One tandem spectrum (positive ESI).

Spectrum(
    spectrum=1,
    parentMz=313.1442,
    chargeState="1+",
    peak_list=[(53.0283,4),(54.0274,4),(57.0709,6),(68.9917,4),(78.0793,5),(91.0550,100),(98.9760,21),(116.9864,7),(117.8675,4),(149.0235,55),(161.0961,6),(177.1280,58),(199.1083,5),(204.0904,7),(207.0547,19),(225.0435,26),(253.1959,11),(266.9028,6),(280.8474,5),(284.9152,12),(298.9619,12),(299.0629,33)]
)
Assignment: Benzyl butyl phthalate, CCCCOC(=O)c1ccccc1C(=O)OCc1ccccc1 or a close isomer (C19H20O4, [M+H]+). Class: Benzene and substituted derivatives. RT = 10.2 min.
Candidates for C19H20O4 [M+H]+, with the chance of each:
  0.41 Benzyl butyl phthalate, CCCCOC(=O)c1ccccc1C(=O)OCc1ccccc1
  0.59 not listed
Peak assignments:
  177.1280: C12H17O+ loss of C7H4O3
  161.0961: C11H13O+ loss of C8H8O3
  149.0235: C8H5O3+ loss of C11H16O
  91.0550: C7H7+
  57.0709: C4H9+

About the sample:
Mass spectrometer: Q Exactive
Run details: run type: blank
Study: Tiny Earth JGI strains Batch 1
Keywords: Tiny Earth, JGI, Antibiotic Discovery
